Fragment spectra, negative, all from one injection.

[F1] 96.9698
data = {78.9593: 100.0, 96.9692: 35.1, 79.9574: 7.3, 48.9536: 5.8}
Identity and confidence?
Ion formula H2O4P-; adduct and structure open. May be an in-source fragment. Estimated probability 0.96. It comes off at 883 s. Energy setting: 77.
Peak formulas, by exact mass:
96.9692 H2O4P- (precursor)
78.9593 O3P-

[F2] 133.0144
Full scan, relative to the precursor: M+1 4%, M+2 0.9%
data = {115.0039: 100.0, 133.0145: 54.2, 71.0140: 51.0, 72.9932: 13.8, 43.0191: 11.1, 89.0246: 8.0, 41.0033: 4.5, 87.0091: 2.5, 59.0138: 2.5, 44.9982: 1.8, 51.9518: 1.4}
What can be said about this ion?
[M-H]- of Malic acid (C4H6O5); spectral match. O=C(O)CC(O)C(=O)O. Class: Organic acids and derivatives / Hydroxy acids and derivatives. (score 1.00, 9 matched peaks). It comes off at 898 s. Energy setting: 77.
Peak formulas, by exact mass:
133.0145 C4H5O5- (precursor)
115.0039 C4H3O4-
89.0246 C3H5O3-
87.0091 C3H3O3-
72.9932 C2HO3-
71.0140 C3H3O2-
59.0138 C2H3O2- acetate or sugar cross-ring ion
44.9982 CHO2-
43.0191 C2H3O-
41.0033 C2HO-

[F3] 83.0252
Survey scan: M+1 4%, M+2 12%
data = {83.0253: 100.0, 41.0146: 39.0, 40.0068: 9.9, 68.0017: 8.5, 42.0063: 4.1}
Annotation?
Likely formula C3H4N2O ([M-H]-, ion C3H3N2O-). Estimated probability 0.99. It comes off at 892 s. Energy setting: 77.
Peak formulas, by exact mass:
83.0253 C3H3N2O- (precursor)
68.0017 C2N2O-•
Structure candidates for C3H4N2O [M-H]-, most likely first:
43% N-cyanoacetamide, CC(=O)NC#N
57% other

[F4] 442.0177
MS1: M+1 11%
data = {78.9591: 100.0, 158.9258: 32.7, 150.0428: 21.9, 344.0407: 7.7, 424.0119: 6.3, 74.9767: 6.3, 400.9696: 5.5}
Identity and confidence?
C10H15N5O11P2, seen as [M-H]-. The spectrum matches Guanosine diphosphate, Nc1nc(=O)c2ncn(C3OC(COP(=O)(O)OP(=O)(O)O)C(O)C3O)c2[nH]1 (MSI level 2). (Nucleosides, nucleotides, and analogues / Purine nucleotides). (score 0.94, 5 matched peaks). It comes off at 884 s. Energy setting: 77.
Peak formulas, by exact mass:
344.0407 C10H11N5O7P- (*P(=O)(O)OCC1OC(n2cnc3c(=O)nc(N)[nH]c32)C(O)C1O)
150.0428 C5H4N5O- (*n1cnc2c(=O)nc(N)[nH]c21)
78.9591 O3P- metaphosphate

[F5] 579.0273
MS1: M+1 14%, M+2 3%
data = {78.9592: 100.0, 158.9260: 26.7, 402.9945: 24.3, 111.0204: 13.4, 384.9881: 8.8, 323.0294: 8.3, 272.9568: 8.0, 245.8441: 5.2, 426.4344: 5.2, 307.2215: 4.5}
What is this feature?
Level 3: C15H22N2O18P2 | [M-H]- | Uridine 5'-diphosphoglucuronic acid or isomer | O=C(O)C1OC(OP(=O)(O)OP(=O)(O)OCC2OC(n3ccc(O)nc3=O)C(O)C2O)C(O)C(O)C1O. Compound class: Pyrimidine nucleotides. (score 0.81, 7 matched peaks). It comes off at 884 s. Energy setting: 77.
Peak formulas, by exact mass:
402.9945 C9H13N2O12P2-
384.9881 C14H11O9P2-
323.0294 C9H12N2O9P-
272.9568 C5H7O9P2-
111.0204 C4H3N2O2-
78.9592 O3P-

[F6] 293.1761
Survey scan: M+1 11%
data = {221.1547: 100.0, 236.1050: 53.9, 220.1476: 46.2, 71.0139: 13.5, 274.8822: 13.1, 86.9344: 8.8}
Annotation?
Level 4: C17H25O4-. It comes off at 887 s. Energy setting: 77.
Peak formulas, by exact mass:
236.1050 C13H16O4-•
221.1547 C14H21O2-
220.1476 C14H20O2-•
71.0139 C3H3O2-

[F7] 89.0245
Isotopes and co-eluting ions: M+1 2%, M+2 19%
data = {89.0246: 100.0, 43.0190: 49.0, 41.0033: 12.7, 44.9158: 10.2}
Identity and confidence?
Ion formula C3H5O3-; adduct and structure open. Estimated probability 1.00. It comes off at 892 s. Energy setting: 77.
Peak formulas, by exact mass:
89.0246 C3H5O3- (precursor)
43.0190 C2H3O-
41.0033 C2HO-

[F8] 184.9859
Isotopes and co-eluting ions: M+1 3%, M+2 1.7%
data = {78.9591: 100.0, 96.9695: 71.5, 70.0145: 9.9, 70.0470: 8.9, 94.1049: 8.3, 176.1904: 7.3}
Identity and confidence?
Likely formula C3H7O7P ([M-H]-, ion C3H6O7P-). Estimated probability 0.96. It comes off at 882 s. Energy setting: 77.
Peak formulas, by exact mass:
96.9695 H2O4P-
78.9591 O3P-
Structure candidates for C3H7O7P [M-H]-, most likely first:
11% 3-phosphoglyceric acid, O=C(O)C(O)COP(=O)(O)O
11% 2-phosphoglyceric acid, O=C(O)C(CO)OP(=O)(O)O
78% other

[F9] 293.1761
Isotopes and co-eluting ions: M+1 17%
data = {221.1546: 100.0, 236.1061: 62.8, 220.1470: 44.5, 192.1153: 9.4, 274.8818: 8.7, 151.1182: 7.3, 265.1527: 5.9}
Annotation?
Formula C15H22O2 ([M+CH3COO]-), rings plus double bonds: 5. No structure assigned. It comes off at 880 s. Energy setting: 77.
Peak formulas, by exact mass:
236.1061 C13H16O4-•
221.1546 C14H21O2-
220.1470 C14H20O2-•

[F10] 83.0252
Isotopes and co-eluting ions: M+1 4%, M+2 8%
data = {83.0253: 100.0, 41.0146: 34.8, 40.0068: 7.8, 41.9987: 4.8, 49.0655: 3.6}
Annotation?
Likely formula C3H4N2O ([M-H]-, ion C3H3N2O-). Estimated probability 0.98. It comes off at 881 s. Energy setting: 77.
Peak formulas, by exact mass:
83.0253 C3H3N2O- (precursor)
41.9987 CNO-
Structure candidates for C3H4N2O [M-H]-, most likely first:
32% N-cyanoacetamide, CC(=O)NC#N
68% other

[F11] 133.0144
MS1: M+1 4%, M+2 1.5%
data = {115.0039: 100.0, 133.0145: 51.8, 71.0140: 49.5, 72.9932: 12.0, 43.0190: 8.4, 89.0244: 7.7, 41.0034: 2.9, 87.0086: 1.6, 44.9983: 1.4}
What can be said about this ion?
Putatively Malic acid (C4H6O5, [M-H]-): O=C(O)CC(O)C(=O)O. (Hydroxy acids and derivatives). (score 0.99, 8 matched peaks). It comes off at 889 s. Energy setting: 77.
Peak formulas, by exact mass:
133.0145 C4H5O5- (precursor)
115.0039 C4H3O4-
89.0244 C3H5O3-
87.0086 C3H3O3-
72.9932 C2HO3-
71.0140 C3H3O2-
44.9983 CHO2-
43.0190 C2H3O-
41.0034 C2HO-

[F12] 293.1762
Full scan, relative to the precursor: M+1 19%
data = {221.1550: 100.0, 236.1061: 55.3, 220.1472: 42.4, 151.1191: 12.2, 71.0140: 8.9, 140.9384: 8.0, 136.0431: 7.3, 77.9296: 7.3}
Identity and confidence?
Ion formula C17H25O4-; adduct and structure open. Estimated probability 1.00. It comes off at 883 s. Energy setting: 77.
Peak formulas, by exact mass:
236.1061 C13H16O4-•
221.1550 C14H21O2-
220.1472 C14H20O2-•
71.0140 C3H3O2-

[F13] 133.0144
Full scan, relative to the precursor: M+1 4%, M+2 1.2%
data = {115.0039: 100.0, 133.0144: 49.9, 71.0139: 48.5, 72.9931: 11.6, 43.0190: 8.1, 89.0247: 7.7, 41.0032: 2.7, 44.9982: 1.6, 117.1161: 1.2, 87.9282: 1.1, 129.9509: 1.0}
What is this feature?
[M-H]- of Malic acid (C4H6O5); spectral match. O=C(O)CC(O)C(=O)O. Compound class: Organic acids and derivatives > Hydroxy acids and derivatives. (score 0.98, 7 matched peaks). It comes off at 886 s. Energy setting: 77.
Peak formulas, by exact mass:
133.0144 C4H5O5- (precursor)
115.0039 C4H3O4-
89.0247 C3H5O3-
72.9931 C2HO3-
71.0139 C3H3O2-
44.9982 CHO2-
43.0190 C2H3O-
41.0032 C2HO-

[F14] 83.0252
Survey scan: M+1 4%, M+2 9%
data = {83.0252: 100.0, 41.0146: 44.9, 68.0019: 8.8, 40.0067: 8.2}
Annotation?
Likely formula C3H4N2O ([M-H]-, ion C3H3N2O-). Estimated probability 0.99. It comes off at 889 s. Energy setting: 77.
Peak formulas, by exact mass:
83.0252 C3H3N2O- (precursor)
68.0019 C2N2O-•
Structure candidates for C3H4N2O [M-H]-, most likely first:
43% N-cyanoacetamide, CC(=O)NC#N
57% other

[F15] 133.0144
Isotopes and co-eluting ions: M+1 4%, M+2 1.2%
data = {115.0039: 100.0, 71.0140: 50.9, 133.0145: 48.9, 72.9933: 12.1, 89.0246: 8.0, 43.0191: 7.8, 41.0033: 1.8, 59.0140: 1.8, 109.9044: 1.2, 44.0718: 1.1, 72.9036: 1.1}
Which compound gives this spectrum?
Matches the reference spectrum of Malic acid. Formula C4H6O5, ion [M-H]-, structure O=C(O)CC(O)C(=O)O. Belongs to Organic acids and derivatives / Hydroxy acids and derivatives. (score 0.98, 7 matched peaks). It comes off at 879 s. Energy setting: 77.
Peak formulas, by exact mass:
133.0145 C4H5O5- (precursor)
115.0039 C4H3O4-
89.0246 C3H5O3-
72.9933 C2HO3-
71.0140 C3H3O2-
59.0140 C2H3O2- acetate or sugar cross-ring ion
43.0191 C2H3O-
41.0033 C2HO-

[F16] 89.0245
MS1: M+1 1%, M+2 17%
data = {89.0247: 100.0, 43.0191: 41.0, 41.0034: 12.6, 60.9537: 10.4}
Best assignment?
Ion formula C3H5O3-; adduct and structure open. Estimated probability 1.00. It comes off at 884 s. Energy setting: 77.
Peak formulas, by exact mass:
89.0247 C3H5O3- (precursor)
43.0191 C2H3O-
41.0034 C2HO-

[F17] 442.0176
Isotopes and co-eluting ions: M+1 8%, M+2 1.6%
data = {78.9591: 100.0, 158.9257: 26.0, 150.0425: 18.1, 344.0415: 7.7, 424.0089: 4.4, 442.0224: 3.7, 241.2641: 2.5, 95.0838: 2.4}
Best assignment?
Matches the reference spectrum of Guanosine diphosphate. Formula C10H15N5O11P2, ion [M-H]-, structure Nc1nc(=O)c2ncn(C3OC(COP(=O)(O)OP(=O)(O)O)C(O)C3O)c2[nH]1. (Nucleosides, nucleotides, and analogues / Purine nucleotides). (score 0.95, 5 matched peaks). It comes off at 880 s. Energy setting: 77.
Peak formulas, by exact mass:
442.0224 C10H14N5O11P2- (precursor)
344.0415 C10H11N5O7P- (*P(=O)(O)OCC1OC(n2cnc3c(=O)nc(N)[nH]c32)C(O)C1O)
150.0425 C5H4N5O- (*n1cnc2c(=O)nc(N)[nH]c21)
78.9591 O3P- metaphosphate

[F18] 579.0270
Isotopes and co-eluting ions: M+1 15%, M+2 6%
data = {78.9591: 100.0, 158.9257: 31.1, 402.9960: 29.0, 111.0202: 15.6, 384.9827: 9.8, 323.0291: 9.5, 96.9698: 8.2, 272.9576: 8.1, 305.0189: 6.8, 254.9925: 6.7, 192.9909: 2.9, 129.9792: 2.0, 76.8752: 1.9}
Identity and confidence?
C15H22N2O18P2, seen as [M-H]-. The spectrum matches Uridine 5'-diphosphoglucuronic acid, O=C(O)C1OC(OP(=O)(O)OP(=O)(O)OCC2OC(n3ccc(O)nc3=O)C(O)C2O)C(O)C(O)C1O (MSI level 2). No standard was run, so an isomer is possible. Class: Nucleosides, nucleotides, and analogues > Pyrimidine nucleotides. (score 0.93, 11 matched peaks). It comes off at 887 s. Energy setting: 77.
Peak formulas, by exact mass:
402.9960 C9H13N2O12P2-
384.9827 C10H10O14P-
323.0291 C9H12N2O9P-
305.0189 C9H10N2O8P-
272.9576 C5H7O9P2-
192.9909 C5H6O6P-
111.0202 C4H3N2O2-
96.9698 H2O4P-
78.9591 O3P-

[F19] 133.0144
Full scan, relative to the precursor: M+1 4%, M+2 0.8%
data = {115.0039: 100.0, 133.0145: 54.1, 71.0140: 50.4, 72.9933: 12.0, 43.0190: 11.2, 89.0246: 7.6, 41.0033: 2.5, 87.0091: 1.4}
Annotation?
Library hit: Malic acid; C4H6O5; [M-H]-; OC(=O)C(O)CC(=O)O. Class: Organic acids and derivatives / Hydroxy acids and derivatives. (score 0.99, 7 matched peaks). It comes off at 892 s. Energy setting: 77.
Peak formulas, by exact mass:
133.0145 C4H5O5- (precursor)
115.0039 C4H3O4-
89.0246 C3H5O3-
87.0091 C3H3O3-
72.9933 C2HO3-
71.0140 C3H3O2-
43.0190 C2H3O-
41.0033 C2HO-

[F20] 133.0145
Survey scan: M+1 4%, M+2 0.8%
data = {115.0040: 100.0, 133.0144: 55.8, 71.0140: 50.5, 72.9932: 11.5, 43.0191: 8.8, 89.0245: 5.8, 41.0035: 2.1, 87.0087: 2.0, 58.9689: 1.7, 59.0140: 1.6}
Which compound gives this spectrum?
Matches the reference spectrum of Malic acid. Formula C4H6O5, ion [M-H]-, structure O=C(O)CC(O)C(=O)O. Class: Hydroxy acids and derivatives. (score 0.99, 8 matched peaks). It comes off at 895 s. Energy setting: 77.
Peak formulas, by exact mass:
133.0144 C4H5O5- (precursor)
115.0040 C4H3O4-
89.0245 C3H5O3-
87.0087 C3H3O3-
72.9932 C2HO3-
71.0140 C3H3O2-
59.0140 C2H3O2- acetate or sugar cross-ring ion
43.0191 C2H3O-
41.0035 C2HO-

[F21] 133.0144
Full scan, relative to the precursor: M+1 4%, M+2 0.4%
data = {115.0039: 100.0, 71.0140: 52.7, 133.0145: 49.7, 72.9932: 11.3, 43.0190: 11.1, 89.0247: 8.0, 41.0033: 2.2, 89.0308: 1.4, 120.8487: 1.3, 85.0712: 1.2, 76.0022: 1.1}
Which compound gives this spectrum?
Level 2: Malic acid | C4H6O5 | [M-H]- | O=C(O)CC(O)C(=O)O. Compound class: Organic acids and derivatives / Hydroxy acids and derivatives. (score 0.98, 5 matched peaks). It comes off at 883 s. Energy setting: 77.
Peak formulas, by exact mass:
133.0145 C4H5O5- (precursor)
115.0039 C4H3O4-
89.0247 C3H5O3-
72.9932 C2HO3-
71.0140 C3H3O2-
43.0190 C2H3O-
41.0033 C2HO-

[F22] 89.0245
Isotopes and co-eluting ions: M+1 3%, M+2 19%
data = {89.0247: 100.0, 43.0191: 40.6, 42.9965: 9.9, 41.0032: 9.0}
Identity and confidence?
Ion formula C3H5O3-; adduct and structure open. Estimated probability 1.00. It comes off at 888 s. Energy setting: 77.
Peak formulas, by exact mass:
89.0247 C3H5O3- (precursor)
43.0191 C2H3O-
41.0032 C2HO-

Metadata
Sample origin: Escherichia coli
Acquired on: Thermo Orbitrap Exploris 240
Sample metadata: strain: clinical isolate; time: 4 h; material: bacterial cell pellet; dose: 4x MIC
Data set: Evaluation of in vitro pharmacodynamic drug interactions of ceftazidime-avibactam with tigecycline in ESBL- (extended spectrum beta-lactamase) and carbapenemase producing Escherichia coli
